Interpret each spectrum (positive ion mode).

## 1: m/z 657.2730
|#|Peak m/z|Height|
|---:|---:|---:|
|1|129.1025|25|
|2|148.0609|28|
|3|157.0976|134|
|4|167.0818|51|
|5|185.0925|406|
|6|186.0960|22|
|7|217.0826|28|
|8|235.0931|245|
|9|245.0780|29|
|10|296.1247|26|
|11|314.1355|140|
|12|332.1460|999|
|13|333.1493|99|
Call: Composition C27H41N6O13+; not identified further. Class: Peptidomimetics. (p = 0.96). RT = 113 s.
Peaks: 157.0976 C7H13N2O2+; 167.0818 C8H11N2O2+; 185.0925 C8H13N2O3+; 314.1355 C13H20N3O6+; 332.1460 C13H22N3O7+

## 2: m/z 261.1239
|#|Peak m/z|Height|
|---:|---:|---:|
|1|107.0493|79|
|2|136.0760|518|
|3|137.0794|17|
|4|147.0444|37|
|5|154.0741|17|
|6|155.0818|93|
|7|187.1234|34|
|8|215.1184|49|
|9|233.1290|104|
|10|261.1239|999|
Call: Level 3: C14H16N2O3 | [M+H]+ | cyclo(tyrosyl-prolyl) or isomer | c1cc(CC2NC(=O)C3CCCN3C2=O)ccc1O. RT = 93 s.
Peaks: 107.0493 C7H7O+ loss of C7H10N2O2; 136.0760 C8H10NO+ loss of C6H7NO2; 147.0444 C9H7O2+ loss of C5H10N2O; 155.0818 C7H11N2O2+ loss of C7H6O; 233.1290 C13H17N2O2+ loss of CO; 261.1239 C14H17N2O3+ (precursor)

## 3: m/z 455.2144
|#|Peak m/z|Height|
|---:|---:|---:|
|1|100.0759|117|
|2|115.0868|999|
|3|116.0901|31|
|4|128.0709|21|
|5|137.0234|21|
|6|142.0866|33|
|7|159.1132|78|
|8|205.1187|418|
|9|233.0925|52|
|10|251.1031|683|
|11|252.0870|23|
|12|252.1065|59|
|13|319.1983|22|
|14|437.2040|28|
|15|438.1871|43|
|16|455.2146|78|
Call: C20H31N4O8+; most likely C20H30N4O8 as [M+H]+. No structure assigned. (p = 0.97). RT = 119 s.
Structure candidates for C20H30N4O8 [M+H]+, most likely first: CC(=O)N(O)CCCCC(NC(=O)C(CCCN)NC(=O)c1cccc(O)c1O)C(=O)O (in silico): 0.19; something else: 0.81
Peaks: 100.0759 C5H10NO+; 115.0868 C5H11N2O+; 159.1132 C7H15N2O2+; 205.1187 C8H17N2O4+; 233.0925 C12H13N2O3+; 251.1031 C12H15N2O4+; 438.1871 C20H28N3O8+ loss of NH3; 455.2146 C20H31N4O8+ (precursor)

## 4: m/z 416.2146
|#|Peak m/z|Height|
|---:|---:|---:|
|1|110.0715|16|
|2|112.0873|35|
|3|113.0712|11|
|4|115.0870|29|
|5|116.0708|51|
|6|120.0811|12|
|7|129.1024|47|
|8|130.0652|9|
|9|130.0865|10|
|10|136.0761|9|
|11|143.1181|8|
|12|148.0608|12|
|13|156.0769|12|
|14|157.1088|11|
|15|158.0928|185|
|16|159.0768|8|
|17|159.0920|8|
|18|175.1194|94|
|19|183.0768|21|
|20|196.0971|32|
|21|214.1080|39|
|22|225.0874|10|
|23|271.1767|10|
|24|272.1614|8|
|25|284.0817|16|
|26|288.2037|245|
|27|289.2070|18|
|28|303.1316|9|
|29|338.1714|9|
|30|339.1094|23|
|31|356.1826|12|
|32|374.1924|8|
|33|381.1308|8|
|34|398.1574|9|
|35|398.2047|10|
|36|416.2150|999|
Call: C17H30N5O7+; most likely C17H29N5O7 as [M+H]+. No structure assigned. (p = 0.92). RT = 122 s.
Peaks: 110.0715 C5H8N3+; 112.0873 C5H10N3+; 113.0712 C5H9N2O+; 115.0870 C5H11N2O+; 116.0708 C5H10NO2+; 120.0811 C8H10N+; 129.1024 C6H13N2O+; 130.0865 C6H12NO2+; 156.0769 C6H10N3O2+; 157.1088 C6H13N4O+; 158.0928 C6H12N3O2+; 175.1194 C6H15N4O2+; 183.0768 C8H11N2O3+; 196.0971 C10H14NO3+; 225.0874 C10H13N2O4+ loss of C7H17N3O3; 271.1767 C12H23N4O3+ loss of C5H7NO4; 288.2037 C12H26N5O3+ loss of C5H4O4; 356.1826 C16H26N3O6+ loss of CH4N2O; 416.2150 C17H30N5O7+ (precursor)

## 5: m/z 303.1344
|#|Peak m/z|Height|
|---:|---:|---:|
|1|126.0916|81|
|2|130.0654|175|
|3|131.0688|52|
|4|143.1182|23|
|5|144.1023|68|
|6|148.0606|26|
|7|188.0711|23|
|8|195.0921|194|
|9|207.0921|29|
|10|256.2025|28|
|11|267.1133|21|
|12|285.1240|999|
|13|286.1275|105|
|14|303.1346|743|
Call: Composition C16H19N2O4+; not identified further. (p = 0.99). RT = 115 s.
Structure candidates for C16H18N2O4 [M+H]+, most likely first: Aspergillspin B, OCC(O)C(O)CC(O)c1nccc2c1[nH]c1ccccc12: 0.39; something else: 0.61
Peaks: 126.0916 C7H12NO+ loss of C9H7NO3; 130.0654 C9H8N+ loss of C7H11NO4; 144.1023 C7H14NO2+ loss of C9H5NO2; 195.0921 C13H11N2+ loss of C3H8O4; 285.1240 C16H17N2O3+ loss of H2O; 303.1346 C16H19N2O4+ (precursor)

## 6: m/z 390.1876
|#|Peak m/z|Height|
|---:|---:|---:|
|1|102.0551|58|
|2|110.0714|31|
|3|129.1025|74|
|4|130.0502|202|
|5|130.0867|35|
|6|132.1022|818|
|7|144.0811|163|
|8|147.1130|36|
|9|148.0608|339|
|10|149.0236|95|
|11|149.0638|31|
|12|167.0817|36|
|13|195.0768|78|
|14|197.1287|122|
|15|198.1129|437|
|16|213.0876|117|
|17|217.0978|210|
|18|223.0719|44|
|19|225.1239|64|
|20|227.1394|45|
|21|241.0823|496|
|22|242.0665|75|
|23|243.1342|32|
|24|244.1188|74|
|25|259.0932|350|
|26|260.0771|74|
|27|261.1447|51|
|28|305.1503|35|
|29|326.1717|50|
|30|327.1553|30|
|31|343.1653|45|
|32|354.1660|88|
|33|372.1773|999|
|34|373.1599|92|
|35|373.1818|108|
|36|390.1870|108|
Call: C16H28N3O8+; most likely C16H27N3O8 as [M+H]+. No structure assigned. (p = 0.98). RT = 101 s.
Peaks: 102.0551 C4H8NO2+; 129.1025 C6H13N2O+; 130.0502 C5H8NO3+; 132.1022 C6H14NO2+; 144.0811 C10H10N+; 148.0608 C5H10NO4+; 149.0236 C8H5O3+; 195.0768 C9H11N2O3+ loss of C7H17NO5; 197.1287 C10H17N2O2+ loss of C6H11NO6; 198.1129 C10H16NO3+ loss of C6H12N2O5; 213.0876 C9H13N2O4+ loss of C7H15NO4; 225.1239 C11H17N2O3+ loss of C5H11NO5; 227.1394 C11H19N2O3+ loss of C5H9NO5; 241.0823 C10H13N2O5+ loss of C6H15NO3; 242.0665 C10H12NO6+ loss of C6H16N2O2; 244.1188 C11H18NO5+ loss of C5H10N2O3; 259.0932 C10H15N2O6+ loss of C6H13NO2; 260.0771 C10H14NO7+ loss of C6H14N2O; 261.1447 C11H21N2O5+ loss of C5H7NO3; 326.1717 C15H24N3O5+ loss of CH2O2 + H2O; 354.1660 C16H24N3O6+ loss of 2 H2O; 372.1773 C16H26N3O7+ loss of H2O; 373.1599 C16H25N2O8+ loss of NH3; 390.1870 C16H28N3O8+ (precursor)

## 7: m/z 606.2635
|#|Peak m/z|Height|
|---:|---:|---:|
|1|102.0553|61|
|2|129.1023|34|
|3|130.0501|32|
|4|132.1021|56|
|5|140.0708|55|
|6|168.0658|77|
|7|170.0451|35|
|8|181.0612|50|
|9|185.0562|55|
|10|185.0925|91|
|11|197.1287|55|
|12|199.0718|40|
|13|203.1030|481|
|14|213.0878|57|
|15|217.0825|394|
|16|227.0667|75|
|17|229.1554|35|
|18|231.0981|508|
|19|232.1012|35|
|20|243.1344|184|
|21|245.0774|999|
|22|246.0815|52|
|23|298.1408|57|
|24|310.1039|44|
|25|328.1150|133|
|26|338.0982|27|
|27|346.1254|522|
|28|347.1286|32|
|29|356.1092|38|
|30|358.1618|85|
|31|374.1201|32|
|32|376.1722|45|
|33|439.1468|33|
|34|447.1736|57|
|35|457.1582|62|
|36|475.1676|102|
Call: C24H40N5O13+; most likely C24H39N5O13 as [M+H]+. No structure assigned. (p = 0.93). RT = 105 s.
Peaks: 102.0553 C4H8NO2+; 132.1021 C6H14NO2+; 140.0708 C7H10NO2+; 168.0658 C8H10NO3+; 181.0612 C8H9N2O3+; 185.0562 C7H9N2O4+; 185.0925 C8H13N2O3+; 197.1287 C10H17N2O2+; 203.1030 C8H15N2O4+; 213.0878 C9H13N2O4+; 217.0825 C8H13N2O5+; 227.0667 C9H11N2O5+; 231.0981 C9H15N2O5+; 243.1344 C11H19N2O4+; 245.0774 C9H13N2O6+; 298.1408 C13H20N3O5+; 310.1039 C13H16N3O6+; 328.1150 C13H18N3O7+; 346.1254 C13H20N3O8+; 358.1618 C15H24N3O7+; 376.1722 C15H26N3O8+; 475.1676 C18H27N4O11+ loss of C6H13NO2

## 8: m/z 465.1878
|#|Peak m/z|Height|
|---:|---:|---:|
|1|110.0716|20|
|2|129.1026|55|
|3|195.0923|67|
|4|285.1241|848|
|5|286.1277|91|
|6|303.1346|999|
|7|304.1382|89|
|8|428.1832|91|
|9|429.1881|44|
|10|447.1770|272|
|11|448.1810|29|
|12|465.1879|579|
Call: C22H29N2O9+; most likely C22H28N2O9 as [M+H]+. No structure assigned. Class: Harmala alkaloids. (p = 0.98). RT = 107 s.
Peaks: 129.1026 C6H13N2O+; 195.0923 C13H11N2+; 285.1241 C16H17N2O3+ loss of C6H12O6; 303.1346 C16H19N2O4+ loss of C6H10O5; 447.1770 C22H27N2O8+ loss of H2O; 465.1879 C22H29N2O9+ (precursor)

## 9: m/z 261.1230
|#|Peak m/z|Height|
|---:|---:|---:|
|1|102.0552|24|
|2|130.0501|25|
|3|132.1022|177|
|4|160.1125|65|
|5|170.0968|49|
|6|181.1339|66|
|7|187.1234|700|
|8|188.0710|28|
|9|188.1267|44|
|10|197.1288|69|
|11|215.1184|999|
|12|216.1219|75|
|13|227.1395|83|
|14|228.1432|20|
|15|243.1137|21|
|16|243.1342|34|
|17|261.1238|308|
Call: C14H17N2O3+; most likely C14H16N2O3 as [M+H]+. No structure assigned. (p = 0.81). RT = 116 s.
Structure candidates for C14H16N2O3 [M+H]+, most likely first: O=C(NC(Cc1ccccc1)C(=O)O)C1=NCCC1 (in silico): 0.07; C#CCNCC(=O)NC(Cc1ccccc1)C(=O)O: 0.07; something else: 0.86
Peaks: 160.1125 C11H14N+ loss of C3H3NO3; 170.0968 C12H12N+ loss of C2H5NO3; 187.1234 C12H15N2+ loss of C2H2O3; 215.1184 C13H15N2O+ loss of CH2O2; 261.1238 C14H17N2O3+ (precursor)

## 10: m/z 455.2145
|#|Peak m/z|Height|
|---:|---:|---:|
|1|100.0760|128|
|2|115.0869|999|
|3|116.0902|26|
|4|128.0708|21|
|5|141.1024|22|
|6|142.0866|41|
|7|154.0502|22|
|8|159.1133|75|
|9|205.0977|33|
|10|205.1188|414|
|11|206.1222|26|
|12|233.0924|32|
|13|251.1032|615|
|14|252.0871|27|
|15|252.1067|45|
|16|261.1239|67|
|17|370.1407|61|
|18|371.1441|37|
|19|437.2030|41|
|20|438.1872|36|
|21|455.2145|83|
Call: C20H31N4O8+; most likely C20H30N4O8 as [M+H]+. No structure assigned. (p = 0.95). RT = 93 s.
Structure candidates for C20H30N4O8 [M+H]+, most likely first: CC(=O)N(O)CCCCC(NC(=O)C(CCCN)NC(=O)c1cccc(O)c1O)C(=O)O (in silico): 0.19; something else: 0.81
Peaks: 100.0760 C5H10NO+; 115.0869 C5H11N2O+; 142.0866 C7H12NO2+; 159.1133 C7H15N2O2+; 205.1188 C8H17N2O4+; 251.1032 C12H15N2O4+; 261.1239 C14H17N2O3+ loss of C6H14N2O5; 370.1407 C19H20N3O5+ loss of CH11NO3; 437.2030 C20H29N4O7+ loss of H2O; 455.2145 C20H31N4O8+ (precursor)

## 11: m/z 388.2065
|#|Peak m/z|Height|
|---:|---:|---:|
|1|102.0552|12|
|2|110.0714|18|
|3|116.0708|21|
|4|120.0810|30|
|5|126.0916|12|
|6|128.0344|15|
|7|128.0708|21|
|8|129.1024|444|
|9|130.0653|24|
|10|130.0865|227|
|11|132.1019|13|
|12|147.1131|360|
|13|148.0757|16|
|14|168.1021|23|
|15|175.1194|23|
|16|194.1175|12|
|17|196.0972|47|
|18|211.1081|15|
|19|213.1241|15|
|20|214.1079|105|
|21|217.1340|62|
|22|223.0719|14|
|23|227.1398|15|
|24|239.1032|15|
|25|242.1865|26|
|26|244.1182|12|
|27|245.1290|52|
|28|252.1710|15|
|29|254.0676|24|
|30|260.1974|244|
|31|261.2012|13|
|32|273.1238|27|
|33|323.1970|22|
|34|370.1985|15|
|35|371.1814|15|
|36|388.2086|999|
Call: C17H30N3O7+; most likely C17H29N3O7 as [M+H]+. No structure assigned. (p = 0.92). RT = 116 s.
Peaks: 110.0714 C5H8N3+; 116.0708 C5H10NO2+; 120.0810 C8H10N+; 128.0708 C6H10NO2+; 129.1024 C6H13N2O+; 130.0653 C9H8N+; 130.0865 C6H12NO2+; 147.1131 C6H15N2O2+; 168.1021 C9H14NO2+; 196.0972 C10H14NO3+ loss of C7H16N2O4; 214.1079 C10H16NO4+ loss of C7H14N2O3; 242.1865 C12H24N3O2+ loss of C5H6O5; 245.1290 C14H17N2O2+ loss of C3H13NO5; 260.1974 C12H26N3O3+ loss of C5H4O4; 273.1238 C15H17N2O3+ loss of C2H13NO4; 388.2086 C17H30N3O7+ (precursor)

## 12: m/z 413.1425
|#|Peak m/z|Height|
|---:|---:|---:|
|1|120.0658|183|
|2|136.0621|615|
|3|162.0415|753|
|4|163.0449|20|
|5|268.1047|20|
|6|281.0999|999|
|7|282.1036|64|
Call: [M+H]+ of N6-Threonylcarbamoyladenosine (C15H20N6O8); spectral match. CC(O)C(NC(=O)Nc1ncnc2c1ncn2C1OC(CO)C(O)C1O)C(=O)O Regioisomers cannot be ruled out by MS2. Belongs to Purine nucleosides. RT = 106 s.
Peaks: 120.0658 C4H10NO3+; 136.0621 C5H6N5+ protonated adenine; 162.0415 C6H4N5O+; 281.0999 C10H13N6O4+ loss of C5H8O4

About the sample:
Species: Streptomyces sp.
Mass spectrometer: Q Exactive
Sample: method: C18 reversed phase, positive mode DDA, Q Exactive; medium: ISP-2 agar; material: culture extract; time: 14 days; extract: methanol
Title: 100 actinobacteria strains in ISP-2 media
